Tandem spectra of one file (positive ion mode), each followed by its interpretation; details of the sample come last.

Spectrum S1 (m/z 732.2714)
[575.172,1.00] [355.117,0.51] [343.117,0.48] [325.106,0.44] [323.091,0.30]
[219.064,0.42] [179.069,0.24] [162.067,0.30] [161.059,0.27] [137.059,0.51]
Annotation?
Composition C32H46NO18+; not identified further. (p = 1.00). tR 3.0 min.
Assigned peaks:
- 355.117 C20H19O6+
- 343.117 C19H19O6+
- 325.106 C19H17O5+
- 323.091 C19H15O5+
- 219.064 C12H11O4+
- 179.069 C10H11O3+
- 161.059 C10H9O2+
- 137.059 C8H9O2+

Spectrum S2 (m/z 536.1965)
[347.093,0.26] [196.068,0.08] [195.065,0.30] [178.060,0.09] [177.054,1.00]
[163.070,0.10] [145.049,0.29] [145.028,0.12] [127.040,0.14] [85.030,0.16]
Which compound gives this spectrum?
Ion C22H34NO14+, likely [M+NH4]+ of C22H30O14; structure open. Likely class: Organooxygen compounds. (p = 0.95). tR 3.1 min.
Structure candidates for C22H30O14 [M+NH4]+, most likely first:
- COc1cc(C=CC(=O)O)ccc1OC1OC(COC2OC(CO)C(O)C(O)C2O)C(O)C(O)C1O (in silico): 7%
- COc1cc(C=CC(=O)O)ccc1OC1OC(CO)C(OC2OC(CO)C(O)C(O)C2O)C(O)C1O: 4%
- COc1cc(C=CC(=O)O)ccc1OC1OC(CO)C(O)C(O)C1OC1OC(CO)C(O)C(O)C1O (in silico): 3%
- something else: 86%
Assigned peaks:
- 347.093 C14H19O10+
- 195.065 C10H11O4+
- 177.054 C10H9O3+
- 145.049 C6H9O4+
- 145.028 C9H5O2+
- 127.040 C6H7O3+

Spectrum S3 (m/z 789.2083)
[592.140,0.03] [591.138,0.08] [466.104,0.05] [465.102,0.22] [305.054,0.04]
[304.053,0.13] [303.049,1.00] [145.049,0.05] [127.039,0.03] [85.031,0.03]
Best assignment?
Composition C33H41O22+; not identified further. Likely class: Flavonoids. (p = 0.99). tR 3.2 min.
Assigned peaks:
- 465.102 C21H21O12+
- 303.049 C15H11O7+
- 145.049 C6H9O4+

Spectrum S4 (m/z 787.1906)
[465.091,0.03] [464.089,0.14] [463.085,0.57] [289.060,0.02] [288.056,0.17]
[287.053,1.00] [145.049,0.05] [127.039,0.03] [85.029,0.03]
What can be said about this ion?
Ion C33H39O22+, likely [M+H]+ of C33H38O22; structure open. Likely class: Flavonoids. (p = 0.98). tR 3.3 min.
Structure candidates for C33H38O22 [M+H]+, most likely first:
- Kaempferol 3-sophoroside 7-glucuronide, O=C(O)C1OC(Oc2cc(O)c3c(=O)c(OC4OC(CO)C(O)C(O)C4OC4OC(CO)C(O)C(O)C4O)c(-c4ccc(O)cc4)oc3c2)C(O)C(O)C1O: 22%
- something else: 78%
Assigned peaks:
- 463.085 C21H19O12+
- 287.053 C15H11O6+
- 145.049 C6H9O4+

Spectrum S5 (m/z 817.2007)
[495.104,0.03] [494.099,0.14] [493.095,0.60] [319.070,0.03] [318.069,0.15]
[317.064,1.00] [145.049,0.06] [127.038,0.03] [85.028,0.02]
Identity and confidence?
Ion C34H41O23+, likely [M+H]+ of C34H40O23; structure open. Likely class: Flavonoids. (p = 0.97). tR 3.3 min.
Assigned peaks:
- 493.095 C22H21O13+
- 317.064 C16H13O7+
- 145.049 C6H9O4+

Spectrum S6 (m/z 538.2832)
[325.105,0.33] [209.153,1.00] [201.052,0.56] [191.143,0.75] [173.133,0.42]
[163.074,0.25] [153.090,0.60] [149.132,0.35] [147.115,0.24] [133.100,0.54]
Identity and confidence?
Ion C24H44NO12+, likely [M+NH4]+ of C24H40O12; structure open. (p = 0.97). tR 3.4 min.
Structure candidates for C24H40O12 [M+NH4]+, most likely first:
- CC(C=CC1(O)C(C)CC(=O)CC1(C)C)OC1OC(COC2OCC(O)C(O)C2O)C(O)C(O)C1O: 32%
- CC(=O)C=CC1(O)C(C)CC(OC2OC(COC3OCC(O)C(O)C3O)C(O)C(O)C2O)CC1(C)C (in silico): 7%
- something else: 61%
Assigned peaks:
- 209.153 C13H21O2+
- 201.052 C12H9O3+
- 191.143 C13H19O+
- 173.133 C13H17+
- 163.074 C10H11O2+
- 153.090 C9H13O2+
- 149.132 C11H17+
- 147.115 C11H15+
- 133.100 C10H13+

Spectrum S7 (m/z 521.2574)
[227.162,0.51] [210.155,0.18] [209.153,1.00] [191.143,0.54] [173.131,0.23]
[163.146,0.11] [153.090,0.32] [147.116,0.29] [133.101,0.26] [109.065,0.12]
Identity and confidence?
Ion C24H41O12+, likely [M+H]+ of C24H40O12; structure open. (p = 0.93). tR 3.4 min.
Assigned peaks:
- 227.162 C13H23O3+
- 209.153 C13H21O2+
- 191.143 C13H19O+
- 173.131 C13H17+
- 163.146 C12H19+
- 153.090 C9H13O2+
- 147.116 C11H15+
- 133.101 C10H13+
- 109.065 C7H9O+

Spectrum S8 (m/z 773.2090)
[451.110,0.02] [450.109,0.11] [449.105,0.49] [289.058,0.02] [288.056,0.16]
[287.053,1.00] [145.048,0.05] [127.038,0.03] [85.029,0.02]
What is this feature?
Composition C33H41O21+; not identified further. Likely class: Flavonoids. (p = 1.00). tR 3.5 min.
Assigned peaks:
- 449.105 C21H21O11+
- 287.053 C15H11O6+
- 145.048 C6H9O4+

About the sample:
Source given for the study: food metagenome
Acquired on: maXis
Run details: food category: food_source_plant; material: Green_garlic_tops; setting: solid material, frozen; method: C18 reverse phase UHPLC, ESI positive, Bruker maXis impact HD; extract: ethanol-water (19:1)
Dataset: GFOP - Food - Beverage - Data set 1
Accession: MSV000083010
